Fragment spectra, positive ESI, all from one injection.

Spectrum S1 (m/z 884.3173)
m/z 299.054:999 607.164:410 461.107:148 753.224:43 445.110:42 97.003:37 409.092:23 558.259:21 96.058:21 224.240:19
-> Unknown. Observed at 320 s.

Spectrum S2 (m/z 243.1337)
m/z 132.102:999(C6H14NO2+) 197.128:949(C10H17N2O2+ (loss of CH2O2)) 86.097:699(C5H12N+) 84.045:491(C4H6NO+) 215.118:331 243.133:319(C11H19N2O4+ (precursor)) 187.123:226 141.066:75(C6H9N2O2+) 129.066:52(C5H9N2O2+) 225.123:47(C11H17N2O3+ (loss of H2O))
-> Composition C11H19N2O4+; not identified further. Likely class: Carboxylic acids and derivatives. Estimated probability 1.00. Observed at 328 s.

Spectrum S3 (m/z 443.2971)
m/z 443.297:999(C20H39N6O5+ (precursor)) 86.097:227(C5H12N+) 175.119:148(C6H15N4O2+) 271.174:99 425.014:60 116.071:49(C5H10NO2+) 156.113:45(C7H14N3O+) 266.995:42 285.006:38 158.092:34(C6H12N3O2+)
-> C20H39N6O5+; most likely C20H38N6O5 as [M+H]+. No structure assigned. Estimated probability 0.94. Observed at 381 s.
Ranked candidates for C20H38N6O5 [M+H]+: Leupeptin acid, CC(=O)NC(CC(C)C)C(=O)NC(CC(C)C)C(=O)NC(CCCN=C(N)N)C(=O)O 0.10; not listed 0.90

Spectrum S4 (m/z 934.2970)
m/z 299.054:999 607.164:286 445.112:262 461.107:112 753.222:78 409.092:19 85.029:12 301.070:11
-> No annotation. Observed at 332 s.

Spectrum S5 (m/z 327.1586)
m/z 137.059:999(C8H9O2+) 163.075:917(C10H11O2+) 327.159:890(C20H23O4+ (precursor)) 295.132:456(C19H19O3+ (loss of CH4O)) 133.065:432(C9H9O+) 151.075:133(C9H11O2+) 131.049:72(C9H7O+) 263.105:71(C18H15O2+ (loss of C2H8O2)) 149.059:53(C9H9O2+) 89.060:53
-> Composition C20H23O4+; not identified further. Estimated probability 1.00. Observed at 383 s.
Ranked candidates: Secoisolariciresinol, COc1cc(CC(CO)C(CO)Cc2ccc(O)c(OC)c2)ccc1O as [M+H-2H2O]+ 0.30; COc1ccc2c(c1)CC(C1COc3ccc(OC)cc3C1)CO2 as [M+H]+ 0.03; not listed 0.67

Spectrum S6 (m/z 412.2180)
m/z 145.049:999(C6H9O4+) 115.039:995(C5H7O3+) 85.029:886(C4H5O2+) 73.029:813(C3H5O2+) 97.029:642(C5H5O2+) 263.148:593(C12H23O6+) 295.102:487(C11H19O9+) 163.060:457(C6H11O5+) 127.039:454(C6H7O3+) 133.049:415(C5H9O4+)
-> [M+NH4]+ of 3-Hexenylvicianoside (C17H30O10); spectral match. C1OC(OCC2OC(OCCC=CCC)C(O)C(O)C2O)C(O)C(O)C1O Stereochemistry is not determined. (Fatty Acyls). Observed at 385 s.

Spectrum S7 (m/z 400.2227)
m/z 236.175:999(C13H22N3O+) 147.044:939(C9H7O2+) 400.223:368(C22H30N3O4+ (precursor)) 382.212:366(C22H28N3O3+ (loss of H2O)) 72.081:232(C4H10N+) 219.149:129(C13H19N2O+) 67.963:50 86.097:40(C5H12N+) 149.107:39 165.102:39
-> Composition C22H30N3O4+; not identified further. Estimated probability 0.93. Observed at 364 s.

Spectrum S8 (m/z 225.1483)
m/z 123.117:999(C9H15+) 85.029:724(C4H5O2+) 207.138:440(C13H19O2+ (loss of H2O)) 149.096:124(C10H13O+ (loss of C3H8O2)) 225.149:99(C13H21O3+ (precursor)) 109.101:95(C8H13+) 189.127:81(C13H17O+ (loss of 2 H2O)) 99.044:75(C5H7O2+) 95.086:71(C7H11+) 123.081:61(C8H11O+)
-> Composition C13H21O3+; not identified further. Estimated probability 1.00. Observed at 314 s.

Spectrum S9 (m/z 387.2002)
m/z 387.201:999(C19H31O8+ (precursor)) 225.148:468(C13H21O3+) 207.137:392(C13H19O2+) 123.117:145(C9H15+) 351.180:131(C19H27O6+ (loss of 2 H2O)) 369.189:117 85.029:112(C4H5O2+) 189.127:87(C13H17O+) 125.060:54(C7H9O2+) 333.169:42(C19H25O5+ (loss of 3 H2O))
-> Composition C19H31O8+; not identified further. Estimated probability 1.00. Observed at 368 s.

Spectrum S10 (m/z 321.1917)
m/z 321.191:999(C16H25N4O3+ (precursor)) 177.054:259(C10H9O3+) 128.118:102(C6H14N3+) 247.143:60(C14H19N2O2+ (loss of C2H6N2O)) 129.102:60(C6H13N2O+) 304.165:58(C16H22N3O3+ (loss of NH3)) 248.128:56(C14H18NO3+ (loss of C2H7N3)) 265.154:41(C14H21N2O3+ (loss of C2H4N2)) 147.043:21(C9H7O2+) 114.102:20(C5H12N3+)
-> C16H25N4O3+; most likely C16H24N4O3 as [M+H]+. No structure assigned. Likely class: Cinnamic acids and derivatives. Estimated probability 0.92. Observed at 324 s.
Ranked candidates for C16H24N4O3 [M+H]+: CN=C(N)NCCCCNC(=O)C=Cc1ccc(O)c(OC)c1 (in silico) 0.20; not listed 0.80

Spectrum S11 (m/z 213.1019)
m/z 213.102:999(C13H13N2O+ (precursor)) 195.091:762(C13H11N2+ (loss of H2O)) 86.097:23 185.071:16 70.066:16 87.100:12
-> C13H13N2O+; most likely C13H12N2O as [M+H]+. No structure assigned. Estimated probability 0.99. Observed at 376 s.
Ranked candidates for C13H12N2O [M+H]+: Cordysinin C, CC(O)c1nccc2c1[nH]c1ccccc12 0.17; 2-(9H-beta-Carbolin-1-yl)ethanol, OCCc1nccc2c1[nH]c1ccccc12 0.05; 1-(9H-pyrido[3,4-b]indol-3-yl)ethanol, CC(O)c1cc2c(cn1)[nH]c1ccccc12 0.03; not listed 0.75

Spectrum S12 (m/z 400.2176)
m/z 145.049:999(C6H9O4+) 85.029:793(C4H5O2+) 163.060:558(C6H11O5+) 73.029:530(C3H5O2+) 115.039:523(C5H7O3+) 97.029:480(C5H5O2+) 251.148:399(C11H23O6+) 127.039:379(C6H7O3+) 295.101:266 133.049:230(C5H9O4+)
-> C16H34NO10+; most likely C16H30O10 as [M+NH4]+. No structure assigned. Likely class: Fatty Acyls. Estimated probability 0.99. Observed at 341 s.
Ranked candidates for C16H30O10 [M+NH4]+: CC(C)CCOC1OC(COC2OCC(O)C(O)C2O)C(O)C(O)C1O 0.10; CCCCCOC1OC(COC2OCC(O)C(O)C2O)C(O)C(O)C1O (in silico) 0.08; not listed 0.82

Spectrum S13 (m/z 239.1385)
m/z 175.123:999(C11H15N2+ (loss of CH2O2 + H2O)) 211.144:876(C11H19N2O2+ (loss of CO)) 239.138:413(C12H19N2O3+ (precursor)) 147.044:220(C9H7O2+ (loss of C3H12N2O)) 148.112:174(C10H14N+ (loss of C2H5NO3)) 193.133:150(C11H17N2O+ (loss of CH2O2)) 89.060:109 130.086:89(C6H12NO2+) 82.065:73(C5H8N+) 133.086:64
-> Best ion formula, uncertain: C12H19N2O3+. Likely class: Carboxylic acids and derivatives. Estimated probability 0.82. Observed at 316 s.
Ranked candidates for C12H18N2O3 [M+H]+: 2-amino-6-(2-formyl-5-methylpyrrol-1-yl)hexanoic acid, Cc1ccc(C=O)n1CCCCC(N)C(=O)O (in silico) 0.19; not listed 0.81

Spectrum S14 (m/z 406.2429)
m/z 227.164:999(C13H23O3+) 191.143:818(C13H19O+) 173.132:657(C13H17+) 209.153:641(C13H21O2+) 161.132:604(C12H17+) 151.112:347(C10H15O+) 197.153:338(C12H21O2+) 179.142:324(C12H19O+) 133.101:311(C10H13+) 67.968:252
-> C19H36NO8+; most likely C19H32O8 as [M+NH4]+. No structure assigned. Likely class: Prenol lipids. Estimated probability 0.93. Observed at 379 s.
Ranked candidates for C19H32O8 [M+NH4]+: CC(=O)CCC1=C(C)C(OC2OC(CO)C(O)C(O)C2O)C(O)CC1(C)C 0.20; not listed 0.80

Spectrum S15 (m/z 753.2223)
m/z 299.054:999(C16H11O6+) 445.112:172(C22H21O10+) 461.107:167 607.164:53(C28H31O15+) 85.029:35(C4H5O2+) 409.089:24 129.054:23(C6H9O3+) 71.049:18(C4H7O+) 97.002:16 445.056:16
-> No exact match. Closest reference: Kaempferol-3-Glucoside-2''-Rhamnoside-7-Rhamnoside, CC1OC(Oc2cc(O)c3c(=O)c(OC4OC(CO)C(O)C(O)C4OC4OC(C)C(O)C(O)C4O)c(-c4ccc(O)cc4)oc3c2)C(O)C(O)C1O ([M+H]+ 741.2237), shifted by +12.0000 (+C). (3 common, 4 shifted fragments) Formula C34H40O19, [M+H]+. Treat the relationship as a lead only. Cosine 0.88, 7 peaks. Observed at 382 s.

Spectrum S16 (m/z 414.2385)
m/z 414.239:999(C23H32N3O4+ (precursor)) 147.044:647(C9H7O2+) 250.191:480(C14H24N3O+) 86.097:427(C5H12N+) 396.227:147(C23H30N3O3+ (loss of H2O)) 84.081:147(C5H10N+) 219.149:146(C13H19N2O+) 165.102:60(C9H13N2O+) 120.081:27(C8H10N+) 72.081:20
-> Best ion formula, uncertain: C23H32N3O4+. Estimated probability 0.65. Observed at 375 s.

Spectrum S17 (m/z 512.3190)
m/z 512.318:999(C23H42N7O6+ (precursor)) 86.097:193(C5H12N+) 175.118:128(C6H15N4O2+) 271.175:85 158.092:39(C6H12N3O2+) 70.066:31(C4H8N+) 156.113:29(C7H14N3O+) 197.128:14(C10H17N2O2+) 115.087:14(C5H11N2O+) 116.070:11(C5H10NO2+)
-> C23H42N7O6+; most likely C23H41N7O6 as [M+H]+. No structure assigned. Likely class: Polypeptides. Estimated probability 0.92. Observed at 355 s.
Ranked candidates for C23H41N7O6 [M+H]+: CC(C)CC(NC(=O)C(CC(C)C)NC(=O)C1CCC(=O)N1)C(=O)NC(CCCNC(=N)N)C(=O)O (in silico) 0.07; CCC(C)C(NC(=O)C1CCC(=O)N1)C(=O)NC(CC(C)C)C(=O)NC(CCCNC(=N)N)C(=O)O (in silico) 0.06; not listed 0.87

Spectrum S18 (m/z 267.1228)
m/z 249.112:999(C14H17O4+ (loss of H2O)) 187.075:68(C12H11O2+ (loss of C2H8O3)) 219.102:57(C13H15O3+ (loss of CH4O2)) 224.128:42 159.080:40 221.164:36 237.111:29 231.101:24 189.091:22 221.117:20
-> C14H19O5+; most likely C14H18O5 as [M+H]+. No structure assigned. Estimated probability 0.96. Observed at 377 s.

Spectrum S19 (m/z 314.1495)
m/z 229.097:999(C13H13N2O2+ (loss of C4H7NO)) 98.060:276(C5H8NO+) 314.150:115(C17H20N3O3+ (precursor)) 156.080:90(C11H10N+) 241.133:58(C15H17N2O+ (loss of C2H3NO2)) 144.080:56(C10H10N+) 185.107:23 70.066:17 201.102:13
-> C17H20N3O3+; most likely C17H19N3O3 as [M+H]+. No structure assigned. Estimated probability 0.98. Observed at 379 s.
Ranked candidates for C17H19N3O3 [M+H]+: O=C(O)C1Cc2c([nH]c3ccc(CN4CCCC4=O)cc23)CN1 (in silico) 0.18; not listed 0.82

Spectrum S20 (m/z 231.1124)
m/z 158.096:999(C11H12N+ (loss of C2H3NO2)) 214.086:437(C13H12NO2+ (loss of NH3)) 231.112:407(C13H15N2O2+ (precursor)) 188.070:392(C11H10NO2+ (loss of C2H5N)) 130.065:153(C9H8N+ indolylmethyl (quinolinium)) 168.080:88(C12H10N+ (loss of CH5NO2)) 144.080:53(C10H10N+ (loss of C3H5NO2)) 74.024:38(C2H4NO2+) 146.060:37(C9H8NO+ (loss of C4H7NO)) 102.055:34(C4H8NO2+)
-> Tetrahydroharman-3-carboxylic acid, C13H14N2O2, [M+H]+, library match (level 2). SMILES CC1NC(C(=O)O)Cc2c1[nH]c1ccccc21 Stereochemistry is not determined. Belongs to Alkaloids and derivatives / Harmala alkaloids. Observed at 319 s.

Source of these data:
Organism or sample type: Solanum asperum
MS platform: Q Exactive Plus
Preparation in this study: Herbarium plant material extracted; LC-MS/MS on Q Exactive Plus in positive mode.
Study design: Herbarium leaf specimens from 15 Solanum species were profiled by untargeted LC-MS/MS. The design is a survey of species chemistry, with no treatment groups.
Material: herbarium plant specimen
Method: positive mode, Q Exactive Plus
Study: RFA Herbarium Solanum samples 2018
Keywords: Solanum, Herbarium
